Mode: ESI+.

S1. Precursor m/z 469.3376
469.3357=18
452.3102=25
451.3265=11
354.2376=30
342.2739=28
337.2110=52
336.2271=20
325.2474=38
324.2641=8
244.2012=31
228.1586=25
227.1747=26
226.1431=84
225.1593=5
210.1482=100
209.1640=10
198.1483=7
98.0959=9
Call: C24H45N4O5+; most likely C24H44N4O5 as [M+H]+. No structure assigned. Class: Fatty Acyls. (p = 0.97). tR 4.0 min.
Peak formulas, by exact mass: m/z 98.0959 C6H12N+ | m/z 198.1483 C11H20NO2+ | m/z 209.1640 C12H21N2O+ | m/z 210.1482 C12H20NO2+ | m/z 225.1593 C12H21N2O2+ | m/z 226.1431 C12H20NO3+ | m/z 227.1747 C12H23N2O2+ | m/z 228.1586 C12H22NO3+ | m/z 244.2012 C12H26N3O2+ | m/z 324.2641 C18H34N3O2+ | m/z 325.2474 C18H33N2O3+ | m/z 336.2271 C18H30N3O3+ | m/z 337.2110 C18H29N2O4+ | m/z 342.2739 C18H36N3O3+ | m/z 354.2376 C18H32N3O4+ | m/z 451.3265 C24H43N4O4+ | m/z 452.3102 C24H42N3O5+ | m/z 469.3357 C24H45N4O5+ precursor

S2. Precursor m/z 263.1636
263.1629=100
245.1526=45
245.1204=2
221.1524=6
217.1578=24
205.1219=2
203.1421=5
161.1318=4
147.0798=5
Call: Composition C16H23O3+; not identified further. (p = 1.00). tR 5.2 min.
Peak formulas, by exact mass: m/z 147.0798 C10H11O+ | m/z 161.1318 C12H17+ | m/z 203.1421 C14H19O+ | m/z 205.1219 C13H17O2+ | m/z 217.1578 C15H21O+ | m/z 221.1524 C14H21O2+ | m/z 245.1526 C16H21O2+ | m/z 263.1629 C16H23O3+ precursor

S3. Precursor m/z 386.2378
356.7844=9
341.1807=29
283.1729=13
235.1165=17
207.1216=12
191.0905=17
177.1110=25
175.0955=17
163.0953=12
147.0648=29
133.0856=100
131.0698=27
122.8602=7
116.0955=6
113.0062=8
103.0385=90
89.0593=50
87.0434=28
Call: C16H36NO9+; most likely C16H32O9 as [M+NH4]+. No structure assigned. (p = 0.94). tR 2.9 min.
Peak formulas, by exact mass: m/z 87.0434 C4H7O2+ | m/z 89.0593 C4H9O2+ | m/z 103.0385 C4H7O3+ | m/z 131.0698 C6H11O3+ | m/z 133.0856 C6H13O3+ | m/z 147.0648 C6H11O4+ | m/z 163.0953 C7H15O4+ | m/z 175.0955 C8H15O4+ | m/z 177.1110 C8H17O4+ | m/z 191.0905 C8H15O5+ | m/z 207.1216 C9H19O5+
Structure candidates for C16H32O9 [M+NH4]+, most likely first: CCOC(=O)COCCOCCOCCOCCOCCOCCO (0.14) | other (0.86)

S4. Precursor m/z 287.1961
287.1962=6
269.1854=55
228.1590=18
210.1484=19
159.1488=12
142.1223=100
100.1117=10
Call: C14H27N2O4+; most likely C14H26N2O4 as [M+H]+. No structure assigned. Class: Fatty Acyls. (p = 0.96). tR 3.3 min.
Peak formulas, by exact mass: m/z 100.1117 C6H14N+ | m/z 142.1223 C8H16NO+ | m/z 159.1488 C8H19N2O+ | m/z 210.1484 C12H20NO2+ | m/z 228.1590 C12H22NO3+ | m/z 269.1854 C14H25N2O3+ | m/z 287.1962 C14H27N2O4+ precursor
Structure candidates for C14H26N2O4 [M+H]+, most likely first: CC(=O)NCCCCCCNC(=O)CCCCC(=O)O (in silico) (0.17) | other (0.83)

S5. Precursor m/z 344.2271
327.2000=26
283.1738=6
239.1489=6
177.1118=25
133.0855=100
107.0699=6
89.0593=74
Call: Best structure, with high confidence: heptaethylene glycol, OCCOCCOCCOCCOCCOCCOCCO (C14H30O8, [M+NH4]+). Class: Organooxygen compounds. (p = 0.95). tR 2.9 min.
Peak formulas, by exact mass: m/z 89.0593 C4H9O2+ | m/z 107.0699 C4H11O3+ | m/z 133.0855 C6H13O3+ | m/z 177.1118 C8H17O4+ | m/z 239.1489 C10H23O6+ | m/z 283.1738 C12H27O7+ | m/z 327.2000 C14H31O8+
Structure candidates for C14H30O8 [M+NH4]+, most likely first: heptaethylene glycol, OCCOCCOCCOCCOCCOCCOCCO (0.95) | other (0.05)

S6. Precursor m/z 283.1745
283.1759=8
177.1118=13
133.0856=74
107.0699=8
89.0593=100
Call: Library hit: Hexaethylene glycol; C12H26O7; [M+H]+; OCCOCCOCCOCCOCCOCCO. (Organooxygen compounds). tR 2.6 min.
Peak formulas, by exact mass: m/z 89.0593 C4H9O2+ | m/z 133.0856 C6H13O3+ | m/z 177.1118 C8H17O4+ | m/z 283.1759 C12H27O7+ precursor

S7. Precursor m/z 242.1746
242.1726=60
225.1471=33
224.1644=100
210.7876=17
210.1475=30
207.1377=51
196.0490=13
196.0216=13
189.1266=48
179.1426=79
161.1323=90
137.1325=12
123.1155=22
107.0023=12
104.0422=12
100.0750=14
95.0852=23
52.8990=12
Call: Composition C13H24NO3+; not identified further. (p = 1.00). tR 5.6 min.
Peak formulas, by exact mass: m/z 95.0852 C7H11+ | m/z 123.1155 C9H15+ | m/z 137.1325 C10H17+ | m/z 161.1323 C12H17+ | m/z 179.1426 C12H19O+ | m/z 189.1266 C13H17O+ | m/z 207.1377 C13H19O2+ | m/z 210.1475 C12H20NO2+ | m/z 224.1644 C13H22NO2+ | m/z 225.1471 C13H21O3+ | m/z 242.1726 C13H24NO3+ precursor

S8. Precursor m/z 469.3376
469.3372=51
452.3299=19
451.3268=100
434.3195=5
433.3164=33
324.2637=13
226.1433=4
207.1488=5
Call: C24H45N4O5+; most likely C24H44N4O5 as [M+H]+. No structure assigned. Class: Lactams. (p = 0.97). tR 3.4 min.
Peak formulas, by exact mass: m/z 207.1488 C12H19N2O+ | m/z 226.1433 C12H20NO3+ | m/z 324.2637 C18H34N3O2+ | m/z 433.3164 C24H41N4O3+ | m/z 451.3268 C24H43N4O4+ | m/z 469.3372 C24H45N4O5+ precursor

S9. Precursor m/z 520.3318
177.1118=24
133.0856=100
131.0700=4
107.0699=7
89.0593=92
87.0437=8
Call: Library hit: undecaethylene glycol; C22H46O12; [M+NH4]+; OCCOCCOCCOCCOCCOCCOCCOCCOCCOCCOCCO. Compound class: Organic oxygen compounds > Organooxygen compounds. tR 3.8 min.
Peak formulas, by exact mass: m/z 87.0437 C4H7O2+ | m/z 89.0593 C4H9O2+ | m/z 131.0700 C6H11O3+ | m/z 133.0856 C6H13O3+ | m/z 177.1118 C8H17O4+

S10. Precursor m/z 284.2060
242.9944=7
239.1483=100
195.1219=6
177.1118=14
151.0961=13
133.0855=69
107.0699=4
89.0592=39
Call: C12H30NO6+; most likely C12H26O6 as [M+NH4]+. No structure assigned. Class: Organooxygen compounds. (p = 0.91). tR 2.1 min.
Peak formulas, by exact mass: m/z 89.0592 C4H9O2+ | m/z 107.0699 C4H11O3+ | m/z 133.0855 C6H13O3+ | m/z 151.0961 C6H15O4+ | m/z 195.1219 C8H19O5+ | m/z 239.1483 C10H23O6+
Structure candidates for C12H26O6 [M+NH4]+, most likely first: 3,6,9,12,15-Pentaoxaheptadecan-1-ol, CCOCCOCCOCCOCCOCCO (0.51) | other (0.49)

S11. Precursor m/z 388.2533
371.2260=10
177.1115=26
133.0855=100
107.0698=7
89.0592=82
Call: Best structure, with high confidence: Octaethylene glycol, OCCOCCOCCOCCOCCOCCOCCOCCO (C16H34O9, [M+NH4]+). Class: Organooxygen compounds. (p = 0.90). tR 3.1 min.
Peak formulas, by exact mass: m/z 89.0592 C4H9O2+ | m/z 107.0698 C4H11O3+ | m/z 133.0855 C6H13O3+ | m/z 177.1115 C8H17O4+ | m/z 371.2260 C16H35O9+
Structure candidates for C16H34O9 [M+NH4]+, most likely first: Octaethylene glycol, OCCOCCOCCOCCOCCOCCOCCOCCO (0.90) | other (0.10)

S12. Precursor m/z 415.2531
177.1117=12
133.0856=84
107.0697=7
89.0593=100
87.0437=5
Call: [M+H]+ of C18H38O10. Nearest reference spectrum Nonaethylene glycol, C(COCCOCCOCCOCCOCCOCCO)OCCOCCO; the fit is partial, so an isomer is as likely. Compound class: Organic oxygen compounds / Organooxygen compounds. tR 3.5 min.
Peak formulas, by exact mass: m/z 87.0437 C4H7O2+ | m/z 89.0593 C4H9O2+ | m/z 107.0697 C4H11O3+ | m/z 133.0856 C6H13O3+ | m/z 177.1117 C8H17O4+

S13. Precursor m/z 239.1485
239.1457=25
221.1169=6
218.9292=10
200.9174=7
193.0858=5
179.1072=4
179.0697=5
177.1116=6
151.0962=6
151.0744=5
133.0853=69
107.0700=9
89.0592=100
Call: Composition C10H23O6+; not identified further. Class: Organooxygen compounds. May be an in-source fragment. (p = 1.00). tR 1.9 min.
Peak formulas, by exact mass: m/z 89.0592 C4H9O2+ | m/z 107.0700 C4H11O3+ | m/z 133.0853 C6H13O3+ | m/z 151.0744 C9H11O2+ | m/z 151.0962 C6H15O4+ | m/z 177.1116 C8H17O4+ | m/z 239.1457 C10H23O6+ precursor

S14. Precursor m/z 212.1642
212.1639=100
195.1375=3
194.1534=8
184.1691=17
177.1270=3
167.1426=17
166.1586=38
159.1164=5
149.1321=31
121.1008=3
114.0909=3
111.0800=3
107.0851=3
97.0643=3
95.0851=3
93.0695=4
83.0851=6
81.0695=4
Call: Composition C12H22NO2+; not identified further. (p = 1.00). tR 5.7 min.
Peak formulas, by exact mass: m/z 81.0695 C6H9+ | m/z 83.0851 C6H11+ | m/z 93.0695 C7H9+ | m/z 95.0851 C7H11+ | m/z 97.0643 C6H9O+ | m/z 107.0851 C8H11+ | m/z 111.0800 C7H11O+ | m/z 114.0909 C6H12NO+ | m/z 121.1008 C9H13+ | m/z 149.1321 C11H17+ | m/z 159.1164 C12H15+ | m/z 166.1586 C11H20N+ | m/z 167.1426 C11H19O+ | m/z 177.1270 C12H17O+ | m/z 184.1691 C11H22NO+ | m/z 194.1534 C12H20NO+ | m/z 195.1375 C12H19O2+ | m/z 212.1639 C12H22NO2+ precursor

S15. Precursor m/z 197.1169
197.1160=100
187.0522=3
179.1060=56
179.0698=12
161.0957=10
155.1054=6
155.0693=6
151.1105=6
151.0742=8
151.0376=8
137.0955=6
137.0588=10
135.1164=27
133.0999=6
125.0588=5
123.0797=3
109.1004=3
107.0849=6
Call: C11H16O3, [M+H]+: Loliolide or an isomer (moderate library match). CC12CC(O)CC(C)(C)C1=CC(=O)O2. Class: Organoheterocyclic compounds > Benzofurans. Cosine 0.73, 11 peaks. tR 1.9 min.
Peak formulas, by exact mass: m/z 107.0849 C8H11+ | m/z 109.1004 C8H13+ | m/z 123.0797 C8H11O+ | m/z 133.0999 C10H13+ | m/z 135.1164 C10H15+ | m/z 137.0588 C8H9O2+ | m/z 137.0955 C9H13O+ | m/z 151.0742 C9H11O2+ | m/z 151.1105 C10H15O+ | m/z 161.0957 C11H13O+ | m/z 179.1060 C11H15O2+ | m/z 197.1160 C11H17O3+ precursor

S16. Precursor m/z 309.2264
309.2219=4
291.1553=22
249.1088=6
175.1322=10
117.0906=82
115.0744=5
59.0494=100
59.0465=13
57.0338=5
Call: C15H33O6+; most likely C15H32O6 as [M+H]+. No structure assigned. Class: Organooxygen compounds. (p = 0.97). tR 5.0 min.
Peak formulas, by exact mass: m/z 57.0338 C3H5O+ | m/z 59.0494 C3H7O+ | m/z 115.0744 C6H11O2+ | m/z 117.0906 C6H13O2+ | m/z 175.1322 C9H19O3+
Structure candidates for C15H32O6 [M+H]+, most likely first: PPG (5), CC(O)COC(C)COC(C)COC(C)COC(C)CO (0.30) | CC(O)COCC(C)OC(C)COCC(C)OC(C)CO (0.06) | CC(O)COC(C)COCC(C)OCC(C)OCC(C)O (0.05) | other (0.59)

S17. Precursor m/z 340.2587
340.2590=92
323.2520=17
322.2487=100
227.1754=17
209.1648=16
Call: Composition C18H34N3O3+; not identified further. Class: Lactams. (p = 1.00). tR 3.3 min.
Peak formulas, by exact mass: m/z 209.1648 C12H21N2O+ | m/z 227.1754 C12H23N2O2+ | m/z 322.2487 C18H32N3O2+ | m/z 340.2590 C18H34N3O3+ precursor

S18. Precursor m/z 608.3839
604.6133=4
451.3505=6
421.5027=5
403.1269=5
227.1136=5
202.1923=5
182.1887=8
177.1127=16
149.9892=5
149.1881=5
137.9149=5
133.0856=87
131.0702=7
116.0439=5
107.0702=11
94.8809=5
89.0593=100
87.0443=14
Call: Best structure, with high confidence: HO-PEG13-OH, OCCOCCOCCOCCOCCOCCOCCOCCOCCOCCOCCOCCOCCO (C26H54O14, [M+NH4]+). Class: Organooxygen compounds. (p = 0.94). tR 4.2 min.
Peak formulas, by exact mass: m/z 87.0443 C4H7O2+ | m/z 89.0593 C4H9O2+ | m/z 107.0702 C4H11O3+ | m/z 131.0702 C6H11O3+ | m/z 133.0856 C6H13O3+
Structure candidates for C26H54O14 [M+NH4]+, most likely first: HO-PEG13-OH, OCCOCCOCCOCCOCCOCCOCCOCCOCCOCCOCCOCCOCCO (0.94) | other (0.06)

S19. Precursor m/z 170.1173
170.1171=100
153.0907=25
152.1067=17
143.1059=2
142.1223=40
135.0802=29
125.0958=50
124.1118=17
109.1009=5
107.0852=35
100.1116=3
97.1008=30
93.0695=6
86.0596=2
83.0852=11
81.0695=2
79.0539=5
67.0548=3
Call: Composition C9H16NO2+; not identified further. (p = 1.00). tR 3.5 min.
Peak formulas, by exact mass: m/z 67.0548 C5H7+ | m/z 79.0539 C6H7+ | m/z 81.0695 C6H9+ | m/z 83.0852 C6H11+ | m/z 86.0596 C4H8NO+ | m/z 93.0695 C7H9+ | m/z 97.1008 C7H13+ | m/z 100.1116 C6H14N+ | m/z 107.0852 C8H11+ | m/z 109.1009 C8H13+ | m/z 124.1118 C8H14N+ | m/z 125.0958 C8H13O+ | m/z 135.0802 C9H11O+ | m/z 142.1223 C8H16NO+ | m/z 143.1059 C8H15O2+ | m/z 152.1067 C9H14NO+ | m/z 153.0907 C9H13O2+ | m/z 170.1171 C9H16NO2+ precursor

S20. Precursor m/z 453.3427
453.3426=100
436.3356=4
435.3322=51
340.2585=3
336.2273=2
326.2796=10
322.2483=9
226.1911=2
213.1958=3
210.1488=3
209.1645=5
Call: Composition C24H45N4O4+; not identified further. Class: Lactams. (p = 0.99). tR 4.1 min.
Peak formulas, by exact mass: m/z 209.1645 C12H21N2O+ | m/z 210.1488 C12H20NO2+ | m/z 213.1958 C12H25N2O+ | m/z 226.1911 C12H24N3O+ | m/z 322.2483 C18H32N3O2+ | m/z 326.2796 C18H36N3O2+ | m/z 336.2273 C18H30N3O3+ | m/z 340.2585 C18H34N3O3+ | m/z 435.3322 C24H43N4O3+ | m/z 453.3426 C24H45N4O4+ precursor

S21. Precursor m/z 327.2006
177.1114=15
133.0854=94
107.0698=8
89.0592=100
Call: Composition C14H31O8+; not identified further. (p = 1.00). tR 2.8 min.
Peak formulas, by exact mass: m/z 89.0592 C4H9O2+ | m/z 107.0698 C4H11O3+ | m/z 133.0854 C6H13O3+ | m/z 177.1114 C8H17O4+

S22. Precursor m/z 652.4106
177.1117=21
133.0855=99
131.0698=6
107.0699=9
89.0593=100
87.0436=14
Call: Level 3: C28H58O15 | [M+NH4]+ | HO-PEG14-OH or isomer | OCCOCCOCCOCCOCCOCCOCCOCCOCCOCCOCCOCCOCCOCCO. tR 4.3 min.
Peak formulas, by exact mass: m/z 87.0436 C4H7O2+ | m/z 89.0593 C4H9O2+ | m/z 131.0698 C6H11O3+ | m/z 133.0855 C6H13O3+ | m/z 177.1117 C8H17O4+

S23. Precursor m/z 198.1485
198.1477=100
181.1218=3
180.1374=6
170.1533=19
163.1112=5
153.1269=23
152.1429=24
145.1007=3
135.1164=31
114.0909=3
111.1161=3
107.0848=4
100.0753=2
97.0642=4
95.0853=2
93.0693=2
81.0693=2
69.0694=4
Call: Composition C11H20NO2+; not identified further. (p = 1.00). tR 5.0 min.
Peak formulas, by exact mass: m/z 69.0694 C5H9+ | m/z 81.0693 C6H9+ | m/z 93.0693 C7H9+ | m/z 95.0853 C7H11+ | m/z 97.0642 C6H9O+ | m/z 100.0753 C5H10NO+ | m/z 107.0848 C8H11+ | m/z 111.1161 C8H15+ | m/z 114.0909 C6H12NO+ | m/z 135.1164 C10H15+ | m/z 145.1007 C11H13+ | m/z 152.1429 C10H18N+ | m/z 153.1269 C10H17O+ | m/z 163.1112 C11H15O+ | m/z 170.1533 C10H20NO+ | m/z 180.1374 C11H18NO+ | m/z 181.1218 C11H17O2+ | m/z 198.1477 C11H20NO2+ precursor

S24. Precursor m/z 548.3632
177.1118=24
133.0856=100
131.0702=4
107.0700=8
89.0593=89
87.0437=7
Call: C24H54NO12+; most likely C24H50O12 as [M+NH4]+. No structure assigned. Class: Organooxygen compounds. (p = 0.95). tR 3.8 min.
Peak formulas, by exact mass: m/z 87.0437 C4H7O2+ | m/z 89.0593 C4H9O2+ | m/z 107.0700 C4H11O3+ | m/z 131.0702 C6H11O3+ | m/z 133.0856 C6H13O3+ | m/z 177.1118 C8H17O4+
Structure candidates for C24H50O12 [M+NH4]+, most likely first: CCOCCOCCOCCOCCOCCOCCOCCOCCOCCOCCOCCO (in silico) (0.13) | other (0.87)

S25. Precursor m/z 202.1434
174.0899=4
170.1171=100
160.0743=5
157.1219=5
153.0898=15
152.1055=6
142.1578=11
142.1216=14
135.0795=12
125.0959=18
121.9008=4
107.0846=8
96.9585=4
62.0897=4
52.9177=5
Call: Composition C10H20NO3+; not identified further. (p = 1.00). tR 4.9 min.
Peak formulas, by exact mass: m/z 107.0846 C8H11+ | m/z 125.0959 C8H13O+ | m/z 135.0795 C9H11O+ | m/z 142.1216 C8H16NO+ | m/z 152.1055 C9H14NO+ | m/z 153.0898 C9H13O2+ | m/z 157.1219 C9H17O2+ | m/z 170.1171 C9H16NO2+
Structure candidates for C10H19NO3 [M+H]+, most likely first: methyl 9-amino-9-oxononanoate, COC(=O)CCCCCCCC(N)=O (0.43) | other (0.57)

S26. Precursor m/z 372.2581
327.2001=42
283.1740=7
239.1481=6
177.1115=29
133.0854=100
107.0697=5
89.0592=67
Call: C16H38NO8+; most likely C16H34O8 as [M+NH4]+. No structure assigned. Class: Organooxygen compounds. (p = 0.95). tR 3.0 min.
Peak formulas, by exact mass: m/z 89.0592 C4H9O2+ | m/z 107.0697 C4H11O3+ | m/z 133.0854 C6H13O3+ | m/z 177.1115 C8H17O4+ | m/z 239.1481 C10H23O6+ | m/z 283.1740 C12H27O7+ | m/z 327.2001 C14H31O8+
Structure candidates for C16H34O8 [M+NH4]+, most likely first: CCOCCOCCOCCOCCOCCOCCOCCO (0.20) | other (0.80)

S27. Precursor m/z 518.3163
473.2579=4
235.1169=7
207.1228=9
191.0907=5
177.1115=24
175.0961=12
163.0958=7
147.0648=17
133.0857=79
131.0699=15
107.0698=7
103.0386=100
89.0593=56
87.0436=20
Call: C22H48NO12+; most likely C22H44O12 as [M+NH4]+. No structure assigned. Class: Carboxylic acids and derivatives. (p = 0.94). tR 3.7 min.
Peak formulas, by exact mass: m/z 87.0436 C4H7O2+ | m/z 89.0593 C4H9O2+ | m/z 103.0386 C4H7O3+ | m/z 107.0698 C4H11O3+ | m/z 131.0699 C6H11O3+ | m/z 133.0857 C6H13O3+ | m/z 147.0648 C6H11O4+ | m/z 163.0958 C7H15O4+ | m/z 175.0961 C8H15O4+ | m/z 177.1115 C8H17O4+ | m/z 191.0907 C8H15O5+ | m/z 207.1228 C9H19O5+ | m/z 235.1169 C10H19O6+ | m/z 473.2579 C20H41O12+
Structure candidates for C22H44O12 [M+NH4]+, most likely first: CCOC(=O)COCCOCCOCCOCCOCCOCCOCCOCCOCCO (in silico) (0.20) | COC(=O)CCOCCOCCOCCOCCOCCOCCOCCOCCOCCO (0.03) | other (0.77)

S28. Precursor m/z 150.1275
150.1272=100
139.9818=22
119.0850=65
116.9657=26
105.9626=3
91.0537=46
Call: Composition C10H16N+; not identified further. Class: Benzene and substituted derivatives. (p = 1.00). tR 2.0 min.
Peak formulas, by exact mass: m/z 91.0537 C7H7+ | m/z 119.0850 C9H11+ | m/z 150.1272 C10H16N+ precursor

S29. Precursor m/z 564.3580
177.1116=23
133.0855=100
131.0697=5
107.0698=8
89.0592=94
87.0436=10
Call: [M+NH4]+ of C24H50O13. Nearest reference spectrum dodecaethylene glycol, OCCOCCOCCOCCOCCOCCOCCOCCOCCOCCOCCOCCO; the fit is partial, so an isomer is as likely. Compound class: Organic oxygen compounds / Organooxygen compounds. tR 4.0 min.
Peak formulas, by exact mass: m/z 87.0436 C4H7O2+ | m/z 89.0592 C4H9O2+ | m/z 131.0697 C6H11O3+ | m/z 133.0855 C6H13O3+ | m/z 177.1116 C8H17O4+

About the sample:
Source given for the study: environmental samples
Mass spectrometer: LTQ Orbitrap Elite
Study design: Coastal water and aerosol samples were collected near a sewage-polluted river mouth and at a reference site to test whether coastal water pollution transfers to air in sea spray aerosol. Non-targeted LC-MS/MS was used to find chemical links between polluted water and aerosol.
Sample: material: sea spray aerosol on filter
Project: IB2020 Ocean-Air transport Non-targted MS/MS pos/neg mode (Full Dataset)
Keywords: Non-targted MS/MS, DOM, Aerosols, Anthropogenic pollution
